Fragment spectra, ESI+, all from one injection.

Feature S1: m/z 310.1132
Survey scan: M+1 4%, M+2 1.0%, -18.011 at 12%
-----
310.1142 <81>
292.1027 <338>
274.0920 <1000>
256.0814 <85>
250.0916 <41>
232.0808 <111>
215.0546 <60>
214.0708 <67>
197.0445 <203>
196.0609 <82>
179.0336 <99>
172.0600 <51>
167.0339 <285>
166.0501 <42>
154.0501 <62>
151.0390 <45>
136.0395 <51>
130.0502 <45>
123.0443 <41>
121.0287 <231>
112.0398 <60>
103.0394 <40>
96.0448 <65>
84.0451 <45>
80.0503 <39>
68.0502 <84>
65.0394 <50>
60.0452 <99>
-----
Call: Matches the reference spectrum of N-acetylneuraminate. Formula C11H19NO9, ion [M+H]+, structure CC(O)=NC1C(O)CC(O)(C(=O)O)OC1C(O)C(O)CO. Could also be Aceneuramic acid (CC(=O)NC(C(O)CC(=O)C(=O)O)C(O)C(O)C(O)CO). Compound class: Organic oxygen compounds / Organooxygen compounds. RT 628 s.
Assigned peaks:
- 310.1142 C11H20NO9+ (precursor)
- 292.1027 C11H18NO8+
- 274.0920 C11H16NO7+
- 256.0814 C11H14NO6+
- 250.0916 C9H16NO7+
- 232.0808 C9H14NO6+
- 215.0546 C9H11O6+
- 214.0708 C9H12NO5+
- 197.0445 C9H9O5+
- 196.0609 C9H10NO4+
- 179.0336 C9H7O4+
- 172.0600 C7H10NO4+
- 167.0339 C8H7O4+
- 166.0501 C8H8NO3+
- 154.0501 C7H8NO3+
- 151.0390 C8H7O3+
- 136.0395 C7H6NO2+
- 130.0502 C5H8NO3+
- 123.0443 C7H7O2+
- 121.0287 C7H5O2+
- 112.0398 C5H6NO2+
- 103.0394 C4H7O3+
- 96.0448 C5H6NO+
- 84.0451 C4H6NO+
- 68.0502 C4H6N+
- 60.0452 C2H6NO+

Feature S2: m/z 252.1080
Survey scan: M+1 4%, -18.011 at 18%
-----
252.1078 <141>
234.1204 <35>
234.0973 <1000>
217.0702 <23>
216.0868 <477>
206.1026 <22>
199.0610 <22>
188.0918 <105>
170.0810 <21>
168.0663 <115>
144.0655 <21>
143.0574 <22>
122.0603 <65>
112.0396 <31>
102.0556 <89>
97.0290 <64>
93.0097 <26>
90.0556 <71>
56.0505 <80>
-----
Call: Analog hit: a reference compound | O=CC(NCC(O)CO)C(O)C(O)C(O)CO | [M+H]+ | delta -2.0157 | -H2. So [M+H]+ of C9H17NO7. Treat the relationship as a lead only. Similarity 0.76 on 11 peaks. RT 633 s.
Assigned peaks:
- 252.1078 C9H18NO7+ (precursor)
- 234.0973 C9H16NO6+
- 216.0868 C9H14NO5+
- 188.0918 C8H14NO4+
- 170.0810 C8H12NO3+
- 168.0663 C8H10NO3+
- 144.0655 C6H10NO3+
- 112.0396 C5H6NO2+
- 102.0556 C4H8NO2+
- 97.0290 C5H5O2+
- 90.0556 C3H8NO2+

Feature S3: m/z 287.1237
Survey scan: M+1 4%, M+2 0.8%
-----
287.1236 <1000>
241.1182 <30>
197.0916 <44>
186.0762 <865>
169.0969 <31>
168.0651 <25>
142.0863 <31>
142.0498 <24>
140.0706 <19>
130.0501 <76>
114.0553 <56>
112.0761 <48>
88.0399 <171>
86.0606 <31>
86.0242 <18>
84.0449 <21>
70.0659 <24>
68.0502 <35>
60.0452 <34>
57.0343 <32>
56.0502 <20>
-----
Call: The ion is C12H19N2O6+. Class: Carboxylic acids and derivatives. Confidence 1.00. RT 628 s.
Assigned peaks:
- 287.1236 C12H19N2O6+ (precursor)
- 197.0916 C9H13N2O3+
- 186.0762 C8H12NO4+
- 130.0501 C5H8NO3+
- 114.0553 C5H8NO2+
- 112.0761 C6H10NO+
- 88.0399 C3H6NO2+

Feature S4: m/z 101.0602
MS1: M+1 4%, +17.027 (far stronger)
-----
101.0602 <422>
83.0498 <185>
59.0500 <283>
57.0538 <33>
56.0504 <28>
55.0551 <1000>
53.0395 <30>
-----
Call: Likely formula C5H8O2 ([M+H]+, ion C5H9O2+). Confidence 0.99. RT 701 s.
Possible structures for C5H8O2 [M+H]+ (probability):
- 5-valerolactone, O=C1CCCCO1, p=0.44
- Gamma-Valerolactone, CC1CCC(=O)O1, p=0.05
- none of these, p=0.51
Assigned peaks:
- 101.0602 C5H9O2+ (precursor)
- 83.0498 C5H7O+
- 59.0500 C3H7O+
- 55.0551 C4H7+

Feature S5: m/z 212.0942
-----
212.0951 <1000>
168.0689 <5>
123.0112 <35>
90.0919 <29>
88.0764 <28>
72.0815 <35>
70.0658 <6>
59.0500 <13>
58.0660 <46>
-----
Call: The ion is C7H18NO4S+. Confidence 1.00. RT 710 s.
Possible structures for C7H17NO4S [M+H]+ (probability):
- C[N+](C)(CCO)CCCS(=O)(=O)[O-], p=0.30
- none of these, p=0.70
Assigned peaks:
- 212.0951 C7H18NO4S+ (precursor)
- 168.0689 C5H14NO3S+
- 123.0112 C3H7O3S+
- 90.0919 C4H12NO+
- 88.0764 C4H10NO+
- 72.0815 C4H10N+
- 70.0658 C4H8N+
- 59.0500 C3H7O+
- 58.0660 C3H8N+

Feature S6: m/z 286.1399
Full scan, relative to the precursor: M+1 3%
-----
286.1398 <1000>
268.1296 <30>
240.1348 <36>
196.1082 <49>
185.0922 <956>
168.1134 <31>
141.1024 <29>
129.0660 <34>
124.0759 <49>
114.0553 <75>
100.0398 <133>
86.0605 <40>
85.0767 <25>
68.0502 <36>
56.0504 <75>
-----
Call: The ion is C12H20N3O5+. Class: Carboxylic acids and derivatives. Confidence 0.99. RT 643 s.
Possible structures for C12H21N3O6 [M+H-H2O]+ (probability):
- Nicotianamine, NC(CCNC(CCN1CCC1C(=O)O)C(=O)O)C(=O)O, p=0.30
- none of these, p=0.70
Assigned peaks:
- 286.1398 C12H20N3O5+ (precursor)
- 196.1082 C9H14N3O2+
- 185.0922 C8H13N2O3+
- 124.0759 C7H10NO+
- 114.0553 C5H8NO2+
- 100.0398 C4H6NO2+
- 86.0605 C4H8NO+
- 56.0504 C3H6N+

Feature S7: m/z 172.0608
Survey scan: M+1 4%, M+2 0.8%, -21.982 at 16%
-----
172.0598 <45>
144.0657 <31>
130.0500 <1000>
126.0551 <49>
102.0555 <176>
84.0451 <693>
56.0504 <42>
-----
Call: The ion is C7H10NO4+. Confidence 0.99. RT 678 s.
Assigned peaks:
- 172.0598 C7H10NO4+ (precursor)
- 130.0500 C5H8NO3+
- 126.0551 C6H8NO2+
- 102.0555 C4H8NO2+
- 84.0451 C4H6NO+
- 56.0504 C3H6N+

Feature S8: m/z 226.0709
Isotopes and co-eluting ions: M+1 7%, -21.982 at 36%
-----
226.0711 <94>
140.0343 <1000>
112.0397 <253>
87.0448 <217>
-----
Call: Likely formula C10H11NO5 ([M+H]+, ion C10H12NO5+). Class: Pyridines and derivatives. Confidence 0.98. RT 660 s.
Possible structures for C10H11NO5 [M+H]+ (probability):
- O=C(O)CCCOC(=O)c1cccnc1O (in silico), p=0.14
- none of these, p=0.86
Assigned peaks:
- 226.0711 C10H12NO5+ (precursor)
- 140.0343 C6H6NO3+
- 112.0397 C5H6NO2+
- 87.0448 C4H7O2+

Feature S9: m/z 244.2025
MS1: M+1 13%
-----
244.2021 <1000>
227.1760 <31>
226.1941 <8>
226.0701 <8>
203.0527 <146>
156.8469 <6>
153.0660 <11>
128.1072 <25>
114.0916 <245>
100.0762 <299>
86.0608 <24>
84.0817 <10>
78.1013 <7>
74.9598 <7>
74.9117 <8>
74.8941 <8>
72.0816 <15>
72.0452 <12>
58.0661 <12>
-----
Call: The ion is C12H26N3O2+. Confidence 1.00. RT 681 s.
Assigned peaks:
- 244.2021 C12H26N3O2+ (precursor)
- 227.1760 C12H23N2O2+
- 128.1072 C7H14NO+
- 114.0916 C6H12NO+
- 100.0762 C5H10NO+
- 86.0608 C4H8NO+
- 72.0816 C4H10N+
- 72.0452 C3H6NO+
- 58.0661 C3H8N+

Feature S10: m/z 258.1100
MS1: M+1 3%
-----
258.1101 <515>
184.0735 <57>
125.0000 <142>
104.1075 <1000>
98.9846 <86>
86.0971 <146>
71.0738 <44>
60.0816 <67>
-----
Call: Not annotated. RT 653 s.

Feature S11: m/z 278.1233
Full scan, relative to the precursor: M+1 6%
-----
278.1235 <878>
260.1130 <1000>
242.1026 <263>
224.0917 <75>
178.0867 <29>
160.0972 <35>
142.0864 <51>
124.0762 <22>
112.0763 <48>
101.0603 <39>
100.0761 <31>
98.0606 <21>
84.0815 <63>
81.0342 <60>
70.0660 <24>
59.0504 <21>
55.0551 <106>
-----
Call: Likely formula C11H19NO7 ([M+H]+, ion C11H20NO7+). Confidence 0.92. RT 664 s.
Assigned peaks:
- 278.1235 C11H20NO7+ (precursor)
- 260.1130 C11H18NO6+
- 242.1026 C11H16NO5+
- 224.0917 C11H14NO4+
- 142.0864 C7H12NO2+
- 112.0763 C6H10NO+
- 84.0815 C5H10N+
- 81.0342 C5H5O+
- 55.0551 C4H7+

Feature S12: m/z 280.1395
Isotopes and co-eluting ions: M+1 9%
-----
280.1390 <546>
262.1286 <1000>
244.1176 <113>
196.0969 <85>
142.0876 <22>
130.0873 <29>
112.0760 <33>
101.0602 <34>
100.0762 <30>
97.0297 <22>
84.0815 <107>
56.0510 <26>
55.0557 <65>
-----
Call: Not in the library, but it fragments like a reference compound (CC(CO)NC(C=O)C(O)C(O)C(O)CO) offset by +42.0106 = +C2H2O. Ion C11H22NO7+, neutral C11H21NO7. The scaffold is a hypothesis. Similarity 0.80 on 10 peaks. RT 730 s.
Assigned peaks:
- 280.1390 C11H22NO7+ (precursor)
- 262.1286 C11H20NO6+
- 244.1176 C11H18NO5+
- 196.0969 C10H14NO3+
- 130.0873 C6H12NO2+
- 112.0760 C6H10NO+
- 100.0762 C5H10NO+
- 84.0815 C5H10N+

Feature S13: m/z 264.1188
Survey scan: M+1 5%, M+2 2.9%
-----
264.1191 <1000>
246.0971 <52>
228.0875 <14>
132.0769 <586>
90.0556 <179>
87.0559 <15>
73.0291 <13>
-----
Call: Likely formula C9H17N3O6 ([M+H]+, ion C9H18N3O6+). Class: Carboxylic acids and derivatives. Confidence 0.92. RT 657 s.
Possible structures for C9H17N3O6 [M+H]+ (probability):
- Creatine riboside, CN(CC(=O)O)C(N)=NC1OC(CO)C(O)C1O, p=0.31
- CN(CC(=O)OC1OCC(O)C(O)C1O)C(=N)N (in silico), p=0.03
- none of these, p=0.66
Assigned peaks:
- 264.1191 C9H18N3O6+ (precursor)
- 132.0769 C4H10N3O2+
- 90.0556 C3H8NO2+

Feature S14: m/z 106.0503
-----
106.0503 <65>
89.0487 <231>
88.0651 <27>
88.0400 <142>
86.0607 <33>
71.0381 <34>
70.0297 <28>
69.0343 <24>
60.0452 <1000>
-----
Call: Best structure, with high confidence: SERINE, NC(CO)C(=O)O (C3H7NO3, [M+H]+). Class: Carboxylic acids and derivatives. Confidence 0.90. RT 726 s.
Possible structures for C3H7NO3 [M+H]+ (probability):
- SERINE, NC(CO)C(=O)O, p=0.90
- none of these, p=0.10
Assigned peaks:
- 106.0503 C3H8NO3+ (precursor)
- 88.0400 C3H6NO2+
- 60.0452 C2H6NO+

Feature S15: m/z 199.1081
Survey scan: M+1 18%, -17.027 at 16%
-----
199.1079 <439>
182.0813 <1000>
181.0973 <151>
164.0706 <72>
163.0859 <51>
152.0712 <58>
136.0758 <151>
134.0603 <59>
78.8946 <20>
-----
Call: The ion is C9H15N2O3+. Confidence 0.99. RT 619 s.
Assigned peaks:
- 199.1079 C9H15N2O3+ (precursor)
- 182.0813 C9H12NO3+
- 181.0973 C9H13N2O2+
- 164.0706 C9H10NO2+
- 163.0859 C9H11N2O+
- 152.0712 C8H10NO2+
- 136.0758 C8H10NO+
- 134.0603 C8H8NO+

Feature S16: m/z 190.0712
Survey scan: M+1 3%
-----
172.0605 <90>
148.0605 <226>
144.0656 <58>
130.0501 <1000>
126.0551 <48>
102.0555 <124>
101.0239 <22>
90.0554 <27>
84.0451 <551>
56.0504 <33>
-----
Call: [M+H]+, C7H11NO5, CC(=O)NC(CCC(=O)O)C(=O)O, N-acetyl-dl-glutamic acid [level 2]. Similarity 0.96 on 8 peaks. RT 673 s.
Assigned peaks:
- 172.0605 C7H10NO4+
- 148.0605 C5H10NO4+
- 144.0656 C6H10NO3+
- 130.0501 C5H8NO3+ from *CC(NC(C)=O)C(=O)O
- 126.0551 C6H8NO2+
- 102.0555 C4H8NO2+
- 84.0451 C4H6NO+
- 56.0504 C3H6N+

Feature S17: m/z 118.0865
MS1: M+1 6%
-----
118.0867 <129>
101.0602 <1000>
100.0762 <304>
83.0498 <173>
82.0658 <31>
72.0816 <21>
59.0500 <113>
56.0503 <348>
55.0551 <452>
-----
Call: C5H11NO2, [M+H]+: 5-aminopentanoate or an isomer (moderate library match). NCCCCC(=O)O The isomer 3-Amino-2,2-dimethylpropanoic acid (CC(C)(CN)C(=O)O) fits about as well. Belongs to Carboxylic acids and derivatives. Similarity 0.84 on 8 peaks. RT 713 s.
Assigned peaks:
- 118.0867 C5H12NO2+ (precursor)
- 101.0602 C5H9O2+
- 100.0762 C5H10NO+
- 83.0498 C5H7O+
- 82.0658 C5H8N+
- 72.0816 C4H10N+
- 59.0500 C3H7O+
- 56.0503 C3H6N+
- 55.0551 C4H7+

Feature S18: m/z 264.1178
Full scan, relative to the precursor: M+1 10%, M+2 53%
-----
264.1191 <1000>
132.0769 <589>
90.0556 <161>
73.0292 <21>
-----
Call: Likely formula C9H17N3O6 ([M+H]+, ion C9H18N3O6+). Class: Carboxylic acids and derivatives. Confidence 0.93. RT 719 s.
Possible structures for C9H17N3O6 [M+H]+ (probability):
- Creatine riboside, CN(CC(=O)O)C(N)=NC1OC(CO)C(O)C1O, p=0.35
- CN(CC(=O)OC1OCC(O)C(O)C1O)C(=N)N (in silico), p=0.03
- none of these, p=0.62
Assigned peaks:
- 264.1191 C9H18N3O6+ (precursor)
- 132.0769 C4H10N3O2+
- 90.0556 C3H8NO2+

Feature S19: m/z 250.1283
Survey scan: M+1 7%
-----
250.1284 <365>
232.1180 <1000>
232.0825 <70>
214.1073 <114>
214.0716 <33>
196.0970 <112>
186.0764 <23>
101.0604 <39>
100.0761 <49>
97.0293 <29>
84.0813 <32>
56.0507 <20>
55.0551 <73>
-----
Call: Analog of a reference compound (CCNC(C=O)C(O)C(O)C(O)CO); mass difference +42.0106, +C2H2O. Formula C10H19NO6, [M+H]+. The formula is firmer than the structure. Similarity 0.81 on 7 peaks. RT 657 s.
Assigned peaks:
- 250.1284 C10H20NO6+ (precursor)
- 232.1180 C10H18NO5+
- 214.1073 C10H16NO4+
- 196.0970 C10H14NO3+
- 100.0761 C5H10NO+
- 84.0813 C5H10N+

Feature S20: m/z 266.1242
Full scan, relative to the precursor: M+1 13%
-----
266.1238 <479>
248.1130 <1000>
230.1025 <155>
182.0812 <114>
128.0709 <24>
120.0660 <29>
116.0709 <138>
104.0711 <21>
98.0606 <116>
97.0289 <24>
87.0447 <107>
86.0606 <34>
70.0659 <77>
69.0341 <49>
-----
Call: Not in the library, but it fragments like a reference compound (O=CC(NCC(O)CO)C(O)C(O)C(O)CO) offset by +12.0000 = +C. Formula C10H19NO7, [M+H]+. The formula is firmer than the structure. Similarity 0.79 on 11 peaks. RT 723 s.
Assigned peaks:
- 266.1238 C10H20NO7+ (precursor)
- 248.1130 C10H18NO6+
- 230.1025 C10H16NO5+
- 182.0812 C9H12NO3+
- 128.0709 C6H10NO2+
- 116.0709 C5H10NO2+
- 104.0711 C4H10NO2+
- 98.0606 C5H8NO+
- 97.0289 C5H5O2+
- 86.0606 C4H8NO+

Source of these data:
Source: Homo sapiens
Acquired on: Thermo Q Exactive HF hybrid Orbitrap
Preparation in this study: Stool polar metabolite extraction at 10 mg/mL; HILIC (SeQuant ZIC-pHILIC) LC-MS/MS on Thermo Q Exactive HF with data-dependent acquisition.
Time: infancy
Material: feces
Clinical group: peanut allergic
This injection: chromatography: HILIC; SeQuant ZIC-pHILIC (150 x 2.1 mm,5um); allergic infant: Allergic infant
Title: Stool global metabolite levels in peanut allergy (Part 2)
